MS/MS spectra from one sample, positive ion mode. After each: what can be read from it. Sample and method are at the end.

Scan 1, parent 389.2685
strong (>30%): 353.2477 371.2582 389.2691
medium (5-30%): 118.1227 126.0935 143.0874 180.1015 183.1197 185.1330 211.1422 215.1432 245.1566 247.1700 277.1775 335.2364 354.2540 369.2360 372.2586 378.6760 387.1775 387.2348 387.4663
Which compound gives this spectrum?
The ion is C24H37O4+. Observed at 252 s.
Candidates for C24H36O4 [M+H]+, with the chance of each: 3,12-Diketocholanic acid, CC(CCC(=O)O)C1CCC2C3CCC4CC(=O)CCC4(C)C3CC(=O)C12C 25%; 3beta-Hydroxy-11-oxo-5beta-chol-8-en-24-oic Acid, CC(CCC(=O)O)C1CCC2C3=C(C(=O)CC21C)C1(C)CCC(O)CC1CC3 10%; 3beta-Hydroxy-7-oxochol-5-en-24-oic Acid, CC(CCC(=O)O)C1CCC2C3C(=O)C=C4CC(O)CCC4(C)C3CCC12C 7%; 7alpha-hydroxy-3-oxochol-4-en-24-oate, CC(CCC(=O)O)C1CCC2C3C(O)CC4=CC(=O)CCC4(C)C3CCC12C 6%; none of these 52%
Peak formulas, by exact mass: m/z 389.2691 precursor; m/z 371.2582 C24H35O3+ (H2O lost); m/z 353.2477 C24H33O2+ (2 H2O lost); m/z 335.2364 C24H31O+ (3 H2O lost); m/z 215.1432 C15H19O+; m/z 185.1330 C14H17+

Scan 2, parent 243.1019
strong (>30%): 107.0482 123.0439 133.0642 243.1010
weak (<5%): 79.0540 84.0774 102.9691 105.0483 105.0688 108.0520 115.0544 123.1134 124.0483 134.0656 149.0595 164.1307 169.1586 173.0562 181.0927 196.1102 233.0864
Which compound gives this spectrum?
[M+H]+, C15H14O3, C1c2ccc(O)cc2OCC1c1ccc(O)cc1, Equol [level 2]. Observed at 258 s.
Peak formulas, by exact mass: m/z 243.1010 precursor; m/z 149.0595 C9H9O2+ (piece *C1COc2cc(O)ccc2C1); m/z 133.0642 C9H9O+; m/z 123.0439 C7H7O2+; m/z 107.0482 C7H7O+ hydroxybenzyl; m/z 105.0688 C8H9+; m/z 79.0540 C6H7+

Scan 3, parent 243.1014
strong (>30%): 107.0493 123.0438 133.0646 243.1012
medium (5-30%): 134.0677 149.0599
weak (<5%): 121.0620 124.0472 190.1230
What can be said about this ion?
Level 2: Equol | C15H14O3 | [M+H]+ | c1(O)ccc(C2COc3cc(O)ccc3C2)cc1. Observed at 259 s.
Peak formulas, by exact mass: m/z 243.1012 precursor; m/z 149.0599 C9H9O2+ (piece *C1COc2cc(O)ccc2C1); m/z 133.0646 C9H9O+; m/z 123.0438 C7H7O2+; m/z 107.0493 C7H7O+ hydroxybenzyl

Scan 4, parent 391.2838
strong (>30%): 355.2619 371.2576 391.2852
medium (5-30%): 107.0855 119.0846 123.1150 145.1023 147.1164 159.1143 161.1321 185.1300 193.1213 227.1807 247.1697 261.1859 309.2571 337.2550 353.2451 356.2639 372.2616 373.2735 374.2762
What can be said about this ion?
The ion is C24H39O4+. Observed at 276 s.
Peak formulas, by exact mass: m/z 391.2852 precursor; m/z 373.2735 C24H37O3+ (H2O lost); m/z 355.2619 C24H35O2+ (2 H2O lost); m/z 309.2571 C23H33+ (CH6O4 lost); m/z 247.1697 C16H23O2+; m/z 193.1213 C12H17O2+; m/z 161.1321 C12H17+; m/z 147.1164 C11H15+; m/z 119.0846 C9H11+; m/z 107.0855 C8H11+

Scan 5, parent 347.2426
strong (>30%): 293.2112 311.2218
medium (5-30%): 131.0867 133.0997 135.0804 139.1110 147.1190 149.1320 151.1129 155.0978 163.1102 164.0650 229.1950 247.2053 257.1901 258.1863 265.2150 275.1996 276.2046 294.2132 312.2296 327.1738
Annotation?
Ion C18H35O6+, likely [M+H]+ of C18H34O6; structure open. Observed at 279 s.
Candidates for C18H34O6 [M+H]+, with the chance of each: Phloionic acid, O=C(O)CCCCCCCC(O)C(O)CCCCCCCC(=O)O 46%; 13-(2,3-dihydroxycyclopentyl)-6,7-dihydroxytridecanoic acid, O=C(O)CCCCC(O)C(O)CCCCCCC1CCC(O)C1O 3%; none of these 51%
Peak formulas, by exact mass: m/z 311.2218 C18H31O4+ (2 H2O lost); m/z 293.2112 C18H29O3+ (3 H2O lost); m/z 275.1996 C18H27O2+ (H8O4 lost); m/z 265.2150 C17H29O2+ (CH6O4 lost); m/z 257.1901 C18H25O+ (H10O5 lost); m/z 247.2053 C17H27O+; m/z 229.1950 C17H25+; m/z 149.1320 C11H17+; m/z 139.1110 C9H15O+; m/z 135.0804 C9H11O+

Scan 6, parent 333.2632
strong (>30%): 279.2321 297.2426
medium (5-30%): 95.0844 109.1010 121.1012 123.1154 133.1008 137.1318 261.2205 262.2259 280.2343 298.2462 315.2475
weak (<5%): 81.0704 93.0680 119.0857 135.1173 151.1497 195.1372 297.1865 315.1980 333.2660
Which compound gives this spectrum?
Ion C18H37O5+, likely [M+H]+ of C18H36O5; structure open. Class: Fatty Acyls. Observed at 285 s.
Peak formulas, by exact mass: m/z 333.2660 precursor; m/z 297.2426 C18H33O3+ (2 H2O lost); m/z 279.2321 C18H31O2+ (3 H2O lost); m/z 261.2205 C18H29O+ (H8O4 lost); m/z 137.1318 C10H17+; m/z 135.1173 C10H15+; m/z 133.1008 C10H13+; m/z 121.1012 C9H13+; m/z 119.0857 C9H11+; m/z 109.1010 C8H13+; m/z 95.0844 C7H11+; m/z 81.0704 C6H9+

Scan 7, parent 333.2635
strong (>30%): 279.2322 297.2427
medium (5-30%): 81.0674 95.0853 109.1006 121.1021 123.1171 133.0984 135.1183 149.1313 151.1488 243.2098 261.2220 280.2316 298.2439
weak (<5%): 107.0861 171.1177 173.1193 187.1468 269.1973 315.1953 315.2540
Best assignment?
Ion C18H37O5+, likely [M+H]+ of C18H36O5; structure open. Observed at 286 s.
Peak formulas, by exact mass: m/z 297.2427 C18H33O3+ (2 H2O lost); m/z 279.2322 C18H31O2+ (3 H2O lost); m/z 243.2098 C18H27+ (H10O5 lost); m/z 151.1488 C11H19+; m/z 149.1313 C11H17+; m/z 123.1171 C9H15+; m/z 109.1006 C8H13+; m/z 107.0861 C8H11+; m/z 95.0853 C7H11+

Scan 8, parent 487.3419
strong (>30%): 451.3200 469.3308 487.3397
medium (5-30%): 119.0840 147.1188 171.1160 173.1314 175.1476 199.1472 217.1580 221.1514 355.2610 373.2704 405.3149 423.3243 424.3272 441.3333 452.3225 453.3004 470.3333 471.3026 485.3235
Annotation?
The ion is C30H47O5+. Observed at 296 s.
Candidates for C30H46O5 [M+H]+, with the chance of each: Quillaic acid, CC1(C)CCC2(C(=O)O)C(O)CC3(C)C(=CCC4C5(C)CCC(O)C(C)(C=O)C5CCC43C)C2C1 10%; 2-Oxopomolic acid, CC1CCC2(C(=O)O)CCC3(C)C(=CCC4C5(C)CC(=O)C(O)C(C)(C)C5CCC43C)C2C1(C)O 6%; none of these 84%
Peak formulas, by exact mass: m/z 487.3397 precursor; m/z 469.3308 C30H45O4+ (H2O lost); m/z 453.3004 C29H41O4+ (CH6O lost); m/z 451.3200 C30H43O3+ (2 H2O lost); m/z 423.3243 C29H43O2+ (CH2O2 + H2O lost); m/z 405.3149 C29H41O+ (CH6O4 lost); m/z 217.1580 C15H21O+; m/z 199.1472 C15H19+; m/z 175.1476 C13H19+; m/z 173.1314 C13H17+; m/z 171.1160 C13H15+

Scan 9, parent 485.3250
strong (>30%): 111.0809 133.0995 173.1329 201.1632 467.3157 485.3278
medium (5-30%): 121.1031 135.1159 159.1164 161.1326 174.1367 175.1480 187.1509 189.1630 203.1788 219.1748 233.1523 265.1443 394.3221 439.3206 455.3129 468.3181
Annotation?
The ion is C30H45O5+. Observed at 302 s.
Peak formulas, by exact mass: m/z 485.3278 precursor; m/z 467.3157 C30H43O4+ (H2O lost); m/z 455.3129 C29H43O4+ (CH2O lost); m/z 439.3206 C29H43O3+ (CH2O2 lost); m/z 394.3221 C28H42O+•; m/z 233.1523 C15H21O2+; m/z 219.1748 C15H23O+; m/z 203.1788 C15H23+; m/z 201.1632 C15H21+; m/z 189.1630 C14H21+; m/z 175.1480 C13H19+; m/z 173.1329 C13H17+; m/z 161.1326 C12H17+; m/z 159.1164 C12H15+; m/z 135.1159 C10H15+; m/z 111.0809 C7H11O+

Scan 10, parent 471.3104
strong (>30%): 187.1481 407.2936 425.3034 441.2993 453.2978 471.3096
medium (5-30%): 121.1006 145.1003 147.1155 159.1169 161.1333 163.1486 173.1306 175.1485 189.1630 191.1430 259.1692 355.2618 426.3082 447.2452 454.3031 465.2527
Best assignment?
The ion is C29H43O5+. Observed at 306 s.
Peak formulas, by exact mass: m/z 471.3096 precursor; m/z 453.2978 C29H41O4+ (H2O lost); m/z 441.2993 C28H41O4+ (CH2O lost); m/z 425.3034 C28H41O3+ (CH2O2 lost); m/z 407.2936 C28H39O2+ (CH2O2 + H2O lost); m/z 355.2618 C24H35O2+; m/z 259.1692 C17H23O2+; m/z 191.1430 C13H19O+; m/z 189.1630 C14H21+; m/z 187.1481 C14H19+; m/z 175.1485 C13H19+; m/z 163.1486 C12H19+; m/z 159.1169 C12H15+; m/z 145.1003 C11H13+; m/z 121.1006 C9H13+

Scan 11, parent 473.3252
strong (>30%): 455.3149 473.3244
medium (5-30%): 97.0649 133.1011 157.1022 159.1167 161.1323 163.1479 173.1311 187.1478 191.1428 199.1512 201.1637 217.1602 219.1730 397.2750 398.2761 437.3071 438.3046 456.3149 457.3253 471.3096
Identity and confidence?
The ion is C29H45O5+. Observed at 322 s.
Peak formulas, by exact mass: m/z 473.3244 precursor; m/z 455.3149 C29H43O4+ (H2O lost); m/z 219.1730 C15H23O+; m/z 201.1637 C15H21+; m/z 191.1428 C13H19O+; m/z 187.1478 C14H19+; m/z 163.1479 C12H19+; m/z 161.1323 C12H17+; m/z 159.1167 C12H15+; m/z 133.1011 C10H13+; m/z 97.0649 C6H9O+

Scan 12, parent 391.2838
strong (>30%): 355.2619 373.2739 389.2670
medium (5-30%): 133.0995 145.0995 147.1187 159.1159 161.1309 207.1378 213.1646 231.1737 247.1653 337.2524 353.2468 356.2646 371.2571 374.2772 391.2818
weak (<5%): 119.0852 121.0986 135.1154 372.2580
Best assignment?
Tentative: cholic acid (C24H40O5, [M+H-H2O]+), CC(CCC(=O)O)C1CCC2C3C(O)CC4CC(O)CCC4(C)C3CC(O)C12C, or a close isomer. Observed at 333 s.
Peak formulas, by exact mass: m/z 391.2818 precursor; m/z 373.2739 C24H37O3+ (H2O lost); m/z 355.2619 C24H35O2+ (2 H2O lost); m/z 337.2524 C24H33O+ (3 H2O lost); m/z 207.1378 C13H19O2+; m/z 159.1159 C12H15+; m/z 119.0852 C9H11+

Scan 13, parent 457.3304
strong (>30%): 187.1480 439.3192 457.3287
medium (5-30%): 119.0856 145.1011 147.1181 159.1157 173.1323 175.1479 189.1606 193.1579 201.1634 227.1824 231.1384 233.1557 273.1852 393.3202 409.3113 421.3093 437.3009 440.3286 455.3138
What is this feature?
The ion is C29H45O4+. Observed at 336 s.
Peak formulas, by exact mass: m/z 457.3287 precursor; m/z 440.3286 C29H44O3+•; m/z 439.3192 C29H43O3+ (H2O lost); m/z 421.3093 C29H41O2+ (2 H2O lost); m/z 273.1852 C18H25O2+; m/z 231.1384 C15H19O2+; m/z 201.1634 C15H21+; m/z 193.1579 C13H21O+; m/z 187.1480 C14H19+; m/z 175.1479 C13H19+; m/z 173.1323 C13H17+; m/z 159.1157 C12H15+; m/z 145.1011 C11H13+; m/z 119.0856 C9H11+

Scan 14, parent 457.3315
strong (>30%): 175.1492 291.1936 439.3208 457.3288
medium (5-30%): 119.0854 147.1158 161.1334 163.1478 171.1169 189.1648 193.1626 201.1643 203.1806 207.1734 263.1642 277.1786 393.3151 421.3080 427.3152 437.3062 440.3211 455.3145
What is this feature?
The ion is C29H45O4+. Observed at 343 s.
Peak formulas, by exact mass: m/z 457.3288 precursor; m/z 439.3208 C29H43O3+ (H2O lost); m/z 421.3080 C29H41O2+ (2 H2O lost); m/z 393.3151 C28H41O+ (CH2O2 + H2O lost); m/z 277.1786 C17H25O3+; m/z 263.1642 C16H23O3+; m/z 207.1734 C14H23O+; m/z 201.1643 C15H21+; m/z 171.1169 C13H15+; m/z 163.1478 C12H19+; m/z 147.1158 C11H15+; m/z 119.0854 C9H11+

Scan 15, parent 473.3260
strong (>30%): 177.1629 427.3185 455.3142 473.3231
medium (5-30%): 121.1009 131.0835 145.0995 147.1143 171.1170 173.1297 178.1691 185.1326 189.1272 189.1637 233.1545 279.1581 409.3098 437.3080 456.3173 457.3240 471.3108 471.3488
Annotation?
The ion is C29H45O5+. Observed at 361 s.
Peak formulas, by exact mass: m/z 473.3231 precursor; m/z 455.3142 C29H43O4+ (H2O lost); m/z 427.3185 C28H43O3+ (CH2O2 lost); m/z 409.3098 C28H41O2+ (CH2O2 + H2O lost); m/z 279.1581 C16H23O4+; m/z 189.1637 C14H21+; m/z 189.1272 C13H17O+; m/z 185.1326 C14H17+; m/z 177.1629 C13H21+; m/z 171.1170 C13H15+; m/z 121.1009 C9H13+

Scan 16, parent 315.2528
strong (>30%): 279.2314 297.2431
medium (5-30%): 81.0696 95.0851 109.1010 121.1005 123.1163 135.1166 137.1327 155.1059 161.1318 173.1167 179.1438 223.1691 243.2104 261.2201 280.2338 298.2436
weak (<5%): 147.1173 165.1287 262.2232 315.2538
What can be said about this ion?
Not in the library, but it fragments like FA 18:2;O offset by +18.0106 = +H2O. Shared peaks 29, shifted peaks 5. That gives C18H35O4+. The link is tentative. Observed at 364 s.
Peak formulas, by exact mass: m/z 315.2538 precursor; m/z 297.2431 C18H33O3+ (H2O lost); m/z 279.2314 C18H31O2+ (2 H2O lost); m/z 261.2201 C18H29O+ (3 H2O lost); m/z 243.2104 C18H27+ (H8O4 lost); m/z 161.1318 C12H17+; m/z 147.1173 C11H15+; m/z 137.1327 C10H17+; m/z 135.1166 C10H15+; m/z 123.1163 C9H15+; m/z 121.1005 C9H13+; m/z 109.1010 C8H13+; m/z 95.0851 C7H11+; m/z 81.0696 C6H9+

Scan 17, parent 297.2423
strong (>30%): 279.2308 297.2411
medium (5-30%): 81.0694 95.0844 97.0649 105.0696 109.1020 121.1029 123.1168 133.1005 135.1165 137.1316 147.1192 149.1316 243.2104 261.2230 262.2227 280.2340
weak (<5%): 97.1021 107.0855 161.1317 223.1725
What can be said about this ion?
The ion is C18H33O3+. Observed at 364 s.
Peak formulas, by exact mass: m/z 297.2411 precursor; m/z 279.2308 C18H31O2+ (H2O lost); m/z 243.2104 C18H27+ (3 H2O lost); m/z 161.1317 C12H17+; m/z 149.1316 C11H17+; m/z 137.1316 C10H17+; m/z 135.1165 C10H15+; m/z 133.1005 C10H13+; m/z 123.1168 C9H15+; m/z 109.1020 C8H13+; m/z 107.0855 C8H11+; m/z 105.0696 C8H9+; m/z 97.0649 C6H9O+; m/z 95.0844 C7H11+; m/z 81.0694 C6H9+

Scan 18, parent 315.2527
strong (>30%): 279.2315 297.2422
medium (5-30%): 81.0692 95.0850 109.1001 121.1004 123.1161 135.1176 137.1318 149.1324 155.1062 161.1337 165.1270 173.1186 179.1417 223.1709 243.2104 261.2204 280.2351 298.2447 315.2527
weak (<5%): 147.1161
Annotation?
The ion is C18H35O4+. Observed at 365 s.
Peak formulas, by exact mass: m/z 315.2527 precursor; m/z 297.2422 C18H33O3+ (H2O lost); m/z 279.2315 C18H31O2+ (2 H2O lost); m/z 261.2204 C18H29O+ (3 H2O lost); m/z 243.2104 C18H27+ (H8O4 lost); m/z 165.1270 C11H17O+; m/z 155.1062 C9H15O2+; m/z 149.1324 C11H17+; m/z 147.1161 C11H15+; m/z 137.1318 C10H17+; m/z 123.1161 C9H15+; m/z 121.1004 C9H13+; m/z 109.1001 C8H13+; m/z 95.0850 C7H11+; m/z 81.0692 C6H9+

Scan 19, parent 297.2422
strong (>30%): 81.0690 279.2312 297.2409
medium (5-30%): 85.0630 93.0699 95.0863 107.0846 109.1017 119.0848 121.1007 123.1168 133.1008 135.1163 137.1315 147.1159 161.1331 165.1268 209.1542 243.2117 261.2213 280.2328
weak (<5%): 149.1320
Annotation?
The ion is C18H33O3+. Observed at 365 s.
Peak formulas, by exact mass: m/z 297.2409 precursor; m/z 279.2312 C18H31O2+ (H2O lost); m/z 261.2213 C18H29O+ (2 H2O lost); m/z 209.1542 C13H21O2+ (C5H12O lost); m/z 165.1268 C11H17O+; m/z 161.1331 C12H17+; m/z 149.1320 C11H17+; m/z 147.1159 C11H15+; m/z 137.1315 C10H17+; m/z 135.1163 C10H15+; m/z 133.1008 C10H13+; m/z 123.1168 C9H15+; m/z 121.1007 C9H13+; m/z 119.0848 C9H11+; m/z 109.1017 C8H13+; m/z 107.0846 C8H11+; m/z 95.0863 C7H11+; m/z 93.0699 C7H9+; m/z 81.0690 C6H9+

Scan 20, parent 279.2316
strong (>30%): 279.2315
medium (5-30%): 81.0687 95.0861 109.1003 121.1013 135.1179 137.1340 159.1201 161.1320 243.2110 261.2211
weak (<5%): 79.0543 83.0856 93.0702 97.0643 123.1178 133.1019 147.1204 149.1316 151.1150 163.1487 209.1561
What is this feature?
The ion is C18H31O2+. Observed at 365 s.
Peak formulas, by exact mass: m/z 279.2315 precursor; m/z 261.2211 C18H29O+ (H2O lost); m/z 243.2110 C18H27+ (2 H2O lost); m/z 163.1487 C12H19+; m/z 161.1320 C12H17+; m/z 149.1316 C11H17+; m/z 133.1019 C10H13+; m/z 121.1013 C9H13+; m/z 109.1003 C8H13+; m/z 97.0643 C6H9O+; m/z 95.0861 C7H11+; m/z 93.0702 C7H9+; m/z 83.0856 C6H11+; m/z 79.0543 C6H7+

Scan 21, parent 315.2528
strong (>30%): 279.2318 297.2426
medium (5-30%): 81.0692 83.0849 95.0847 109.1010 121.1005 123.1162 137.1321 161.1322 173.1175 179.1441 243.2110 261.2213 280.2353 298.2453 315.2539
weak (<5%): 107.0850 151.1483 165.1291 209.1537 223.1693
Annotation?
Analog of FA 18:2;O; mass difference +18.0106, +H2O. 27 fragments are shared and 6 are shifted. That gives C18H35O4+. The formula is firmer than the structure. Observed at 366 s.
Peak formulas, by exact mass: m/z 315.2539 precursor; m/z 297.2426 C18H33O3+ (H2O lost); m/z 279.2318 C18H31O2+ (2 H2O lost); m/z 261.2213 C18H29O+ (3 H2O lost); m/z 243.2110 C18H27+ (H8O4 lost); m/z 161.1322 C12H17+; m/z 151.1483 C11H19+; m/z 137.1321 C10H17+; m/z 123.1162 C9H15+; m/z 121.1005 C9H13+; m/z 109.1010 C8H13+; m/z 107.0850 C8H11+; m/z 95.0847 C7H11+; m/z 83.0849 C6H11+; m/z 81.0692 C6H9+

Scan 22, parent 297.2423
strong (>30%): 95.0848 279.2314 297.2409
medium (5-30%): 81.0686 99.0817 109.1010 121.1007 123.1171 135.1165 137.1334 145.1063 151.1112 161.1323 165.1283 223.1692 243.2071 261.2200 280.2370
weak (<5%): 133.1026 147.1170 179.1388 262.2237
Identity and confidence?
The ion is C18H33O3+. Observed at 366 s.
Peak formulas, by exact mass: m/z 297.2409 precursor; m/z 279.2314 C18H31O2+ (H2O lost); m/z 261.2200 C18H29O+ (2 H2O lost); m/z 223.1692 C14H23O2+ (C4H10O lost); m/z 161.1323 C12H17+; m/z 151.1112 C10H15O+; m/z 147.1170 C11H15+; m/z 135.1165 C10H15+; m/z 123.1171 C9H15+; m/z 121.1007 C9H13+; m/z 109.1010 C8H13+; m/z 95.0848 C7H11+

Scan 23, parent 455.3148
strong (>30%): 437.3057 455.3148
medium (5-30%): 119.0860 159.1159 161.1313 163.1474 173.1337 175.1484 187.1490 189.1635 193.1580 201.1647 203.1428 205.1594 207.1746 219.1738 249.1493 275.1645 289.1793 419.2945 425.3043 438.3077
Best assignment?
The ion is C29H43O4+. Observed at 369 s.
Peak formulas, by exact mass: m/z 455.3148 precursor; m/z 437.3057 C29H41O3+ (H2O lost); m/z 425.3043 C28H41O3+ (CH2O lost); m/z 419.2945 C29H39O2+ (2 H2O lost); m/z 289.1793 C18H25O3+; m/z 275.1645 C17H23O3+; m/z 219.1738 C15H23O+; m/z 207.1746 C14H23O+; m/z 203.1428 C14H19O+; m/z 193.1580 C13H21O+; m/z 189.1635 C14H21+; m/z 175.1484 C13H19+; m/z 163.1474 C12H19+; m/z 161.1313 C12H17+; m/z 159.1159 C12H15+; m/z 119.0860 C9H11+

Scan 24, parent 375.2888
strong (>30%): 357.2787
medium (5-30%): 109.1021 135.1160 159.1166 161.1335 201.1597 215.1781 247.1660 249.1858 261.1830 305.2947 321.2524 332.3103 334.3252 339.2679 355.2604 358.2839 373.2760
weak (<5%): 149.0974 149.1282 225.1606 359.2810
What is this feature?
The ion is C24H39O3+. Observed at 371 s.
Peak formulas, by exact mass: m/z 357.2787 C24H37O2+ (H2O lost); m/z 339.2679 C24H35O+ (2 H2O lost); m/z 215.1781 C16H23+; m/z 159.1166 C12H15+; m/z 135.1160 C10H15+

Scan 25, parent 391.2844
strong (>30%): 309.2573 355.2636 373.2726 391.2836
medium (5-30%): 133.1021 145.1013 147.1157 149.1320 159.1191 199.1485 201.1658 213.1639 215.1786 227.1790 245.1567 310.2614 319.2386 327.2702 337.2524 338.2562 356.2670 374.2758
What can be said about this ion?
Formula C24H38O4, ion [M+H]+. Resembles 12-Ketolithocholic acid (CC(CCC(=O)O)C1CCC2C3CCC4CC(O)CCC4(C)C3CC(=O)C12C) but not peak for peak; possibly an isomer. Observed at 372 s.
Peak formulas, by exact mass: m/z 391.2836 precursor; m/z 373.2726 C24H37O3+ (H2O lost); m/z 355.2636 C24H35O2+ (2 H2O lost); m/z 337.2524 C24H33O+ (3 H2O lost); m/z 309.2573 C23H33+ (CH6O4 lost); m/z 227.1790 C17H23+; m/z 215.1786 C16H23+; m/z 213.1639 C16H21+; m/z 199.1485 C15H19+; m/z 149.1320 C11H17+; m/z 145.1013 C11H13+

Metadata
Species: Mus musculus
Instrument: maXis
Preparation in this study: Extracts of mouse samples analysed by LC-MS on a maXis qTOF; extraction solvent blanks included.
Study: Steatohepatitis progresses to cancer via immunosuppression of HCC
